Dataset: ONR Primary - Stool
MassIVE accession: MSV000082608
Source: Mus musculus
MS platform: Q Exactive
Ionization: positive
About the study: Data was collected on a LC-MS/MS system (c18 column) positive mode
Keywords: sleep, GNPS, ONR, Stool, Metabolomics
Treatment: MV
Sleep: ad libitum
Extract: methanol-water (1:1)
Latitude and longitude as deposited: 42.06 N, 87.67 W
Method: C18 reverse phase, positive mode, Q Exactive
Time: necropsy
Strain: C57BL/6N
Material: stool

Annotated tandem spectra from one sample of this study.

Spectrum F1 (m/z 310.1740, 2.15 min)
70.0654 38 C4H8N+
84.0807 107 C5H10N+
113.0404 36
146.0272 55
154.0838 133 C6H13NNaO2+
197.0896 541 C7H14N2NaO3+
221.0447 38
236.8584 36
264.1694 51
310.1733 999 C13H25N3NaO4+ (precursor)
Result: C13H25N3NaO4+; most likely C13H25N3O4 as [M+Na]+. No structure assigned.

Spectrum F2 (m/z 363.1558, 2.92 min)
83.0492 62 C5H7O+
84.0808 75 C5H10N+
116.0706 69 C5H10NO2+
138.0712 60
152.0708 462 C8H10NO2+
166.0859 456 C9H12NO2+
194.0809 999 C10H12NO3+
275.1373 98
303.1365 73
345.1473 72
Result: C18H23N2O6+; most likely C18H22N2O6 as [M+H]+. No structure assigned.

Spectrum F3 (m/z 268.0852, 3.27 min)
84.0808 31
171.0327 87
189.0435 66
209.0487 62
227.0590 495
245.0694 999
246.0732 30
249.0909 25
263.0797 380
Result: No confident match or formula.

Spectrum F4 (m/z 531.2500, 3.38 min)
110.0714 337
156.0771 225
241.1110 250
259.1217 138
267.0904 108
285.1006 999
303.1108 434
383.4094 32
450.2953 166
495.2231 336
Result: No confident match or formula.

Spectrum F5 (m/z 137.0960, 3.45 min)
67.0546 766 C5H7+ (C4H6O lost)
69.0702 462 C5H9+ (C4H4O lost)
79.0544 235 C6H7+ (C3H6O lost)
81.0699 329 C6H9+ (C3H4O lost)
91.0541 247 C7H7+ (C2H6O lost)
93.0699 180 C7H9+ (C2H4O lost)
95.0491 412 C6H7O+ (C3H6 lost)
95.0855 256 C7H11+ (C2H2O lost)
109.1012 434 C8H13+ (CO lost)
137.0960 999 C9H13O+ (precursor)
Result: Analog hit: Myrtenal | CC1(C)C2CC=C(C=O)C1C2 | [M+H]+ | delta -14.0157 | -CH2. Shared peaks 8, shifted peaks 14. Likely C9H12O, observed as [M+H]+. Most simply one CH2 fewer (demethylated form or lower homolog), position undetermined. The link is tentative.

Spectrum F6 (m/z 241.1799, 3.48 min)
81.0700 584 C6H9+
93.0700 601 C7H9+
95.0854 595 C7H11+
107.0852 356 C8H11+
121.0649 443 C8H9O+
121.1011 999 C9H13+
135.1166 368 C10H15+
145.1008 347 C11H13+ (C3H12O3 lost)
159.1168 395 C12H15+ (C2H10O3 lost)
177.1636 714 C13H21+ (CH2O2 + H2O lost)
Result: Composition C14H25O3+; not identified further.

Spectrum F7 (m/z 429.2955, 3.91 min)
84.0807 999 C5H10N+
95.0855 75 C7H11+
118.0860 407 C5H12NO2+
130.0860 764 C6H12NO2+
138.1274 243 C9H16N+
184.1335 100 C10H18NO2+
282.2063 66 C16H28NO3+
367.2959 75 C21H39N2O3+ (CH2O3 lost)
411.2867 225 C22H39N2O5+ (H2O lost)
429.2953 504 C22H41N2O6+ (precursor)
Result: Level 4: C22H40N2O6 | [M+H]+.

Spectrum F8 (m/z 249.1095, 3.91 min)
79.0545 212 C6H7+
81.0701 209 C6H9+
93.0699 223 C7H9+
95.0856 192 C7H11+
105.0697 173 C8H9+
107.0853 389 C8H11+
121.1009 232 C9H13+
133.1007 177 C10H13+
135.1165 233 C10H15+
249.1095 999 C12H18NaO4+ (precursor)
Result: C12H18NaO4+; most likely C12H18O4 as [M+Na]+. No structure assigned.

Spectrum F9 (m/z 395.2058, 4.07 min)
55.0546 455 C4H7+
67.0545 530 C5H7+
81.0698 438 C6H9+
93.0698 565 C7H9+
97.1011 960 C7H13+
107.0855 498 C8H11+
125.0959 999 C8H13O+
133.1010 588 C10H13+
179.1067 589 C11H15O2+
189.1123 689 C9H17O4+
Result: Ion C21H31O7+; neutral C21H30O7, RDBE 7; structure open.

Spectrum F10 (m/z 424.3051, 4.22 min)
81.0702 39
95.0856 43 C7H11+
119.0859 39
145.1014 44 C11H13+
159.1174 47 C12H15+
335.2381 140 C24H31O+ (H11NO4 lost)
353.2469 370 C24H33O2+ (H9NO3 lost)
371.2578 999 C24H35O3+ (2 H2O + NH3 lost)
372.2613 131
424.3051 53 C24H42NO5+ (precursor)
Result: Composition C24H42NO5+; not identified further.

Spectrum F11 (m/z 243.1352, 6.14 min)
81.0700 88 C6H9+
131.0855 94 C10H11+
133.1008 110 C10H13+
145.1017 95 C11H13+ (C3H7NaO2 lost)
147.1167 160 C11H15+ (C3H5NaO2 lost)
159.1166 140 C12H15+ (C2H5NaO2 lost)
173.1334 90
187.1491 93
197.1330 125
243.1368 999 C14H20NaO2+ (precursor)
Result: Composition C14H20NaO2+; not identified further. This ion alone may not settle the call.

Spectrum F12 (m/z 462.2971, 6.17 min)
81.0700 351 C6H9+
95.0855 359 C7H11+
126.0218 771
227.1434 336 C16H19O+
290.2839 897 C20H36N+
308.2938 999 C20H38NO+
319.2415 414
337.2513 610 C17H38O4P+
444.2847 439
462.2935 351 C23H45NO6P+ (precursor)
Result: Composition C23H45NO6P+; not identified further. This ion alone may not settle the call.

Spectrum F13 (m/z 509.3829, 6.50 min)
81.0699 817 C6H9+
83.0855 392 C6H11+
93.0698 369 C7H9+
95.0853 756 C7H11+
107.0855 369 C8H11+
109.1012 395 C8H13+
121.1012 366 C9H13+
149.1324 919 C11H17+
231.1589 594 C12H23O4+
279.2313 999 C18H31O2+
Result: Composition C30H53O6+; not identified further.

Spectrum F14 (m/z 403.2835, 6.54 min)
107.0852 114 C8H11+
133.1005 105 C10H13+
145.1012 245 C11H13+
147.1166 707 C11H15+
211.1483 112 C16H19+
213.1640 108 C16H21+
325.2523 999 C23H33O+ (C2H6O3 lost)
335.2379 252 C24H31O+ (CH8O3 lost)
353.2473 375 C24H33O2+ (CH6O2 lost)
371.2570 562 C24H35O3+ (CH4O lost)
Result: C25H39O4+; most likely C25H38O4 as [M+H]+. No structure assigned.
Chance of each structure for C25H38O4 [M+H]+: COC(=O)CCC(C)C1CCC2C3CCC4CC(=O)CCC4(C)C3CC(=O)C12C, p=0.27; COC(=O)CCC(C)C1CCC2C3CCC4CC5CCC4(C)C3(O5)C(=O)CC12C, p=0.05; COC(=O)CCC(C)C1CCC2C3C(=O)CC4CCCCC4(C)C3C(=O)CC12C, p=0.03; not listed, p=0.65

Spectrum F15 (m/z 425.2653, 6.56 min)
81.0698 35 C6H9+
85.0285 36 C4H5O2+
95.0851 107 C7H11+
109.1010 36 C8H13+
119.0850 44 C9H11+
121.1009 43 C9H13+
123.1168 40 C9H15+
135.1163 34 C10H15+
159.1166 80 C12H15+
425.2651 999 C25H38NaO4+ (precursor)
Result: C25H38NaO4+; most likely C25H38O4 as [M+Na]+. No structure assigned. Class: Steroids and steroid derivatives. This ion alone may not settle the call.

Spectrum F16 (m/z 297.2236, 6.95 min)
67.0544 446 C5H7+
69.0700 407 C5H9+
81.0699 610 C6H9+
87.0262 757 C4H7S+
95.0855 554 C7H11+
109.1008 288 C8H13+
153.0728 520 C9H13S+
167.0887 648 C10H15S+
185.1355 273 C11H21S+
297.2232 999 C18H33OS+ (precursor)
Result: Ion C18H33OS+; neutral C18H32OS, RDBE 3; structure open.

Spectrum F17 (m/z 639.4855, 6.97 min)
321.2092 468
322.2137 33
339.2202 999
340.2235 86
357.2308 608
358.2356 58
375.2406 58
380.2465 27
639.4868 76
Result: Not annotated.

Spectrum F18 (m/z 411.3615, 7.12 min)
81.0699 735 C6H9+
95.0854 755 C7H11+
107.0852 444 C8H11+
109.1011 918 C8H13+
121.1010 572 C9H13+
123.1167 930 C9H15+
135.1167 659 C10H15+
149.1328 450 C11H17+
177.1640 639 C13H21+
411.3633 999 C29H47O+ (precursor)
Result: Level 3: related to the [M+H-H2O]+ ion of Ursolic acid, CC1CCC2(C(=O)O)CCC3(C)C(=CCC4C5(C)CCC(O)C(C)(C)C5CCC43C)C2C1C, with -CO (-27.9949 Da). 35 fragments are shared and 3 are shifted. That gives C29H47O+. The formula is firmer than the structure.

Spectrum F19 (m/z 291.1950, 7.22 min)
67.0546 325 C5H7+
79.0543 285 C6H7+
81.0702 248 C6H9+
93.0697 335 C7H9+
95.0855 230 C7H11+
107.0854 432 C8H11+
109.1012 290 C8H13+
165.0909 999 C10H13O2+
245.1898 248
291.1950 367 C18H27O3+ (precursor)
Result: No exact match. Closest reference: FA 18:4 ([M+H]+ 277.2162), shifted by +13.9793 (+O -H2). (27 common, 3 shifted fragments) So [M+H]+ of C18H26O3. Treat the relationship as a lead only.

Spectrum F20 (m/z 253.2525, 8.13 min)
57.0703 999 C4H9+
67.0544 183 C5H7+
69.0701 183 C5H9+
71.0858 314 C5H11+
81.0699 264 C6H9+
83.0856 149 C6H11+
95.0854 276 C7H11+
109.1012 306 C8H13+
123.1167 180 C9H15+
127.1116 258
Result: Level 3: related to the [M+H-H2O]+ ion of stearic acid, CCCCCCCCCCCCCCCCCC(=O)O, with -CH2 (-14.0157 Da). (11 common, 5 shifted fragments) That gives C17H33O+. The scaffold is a hypothesis.
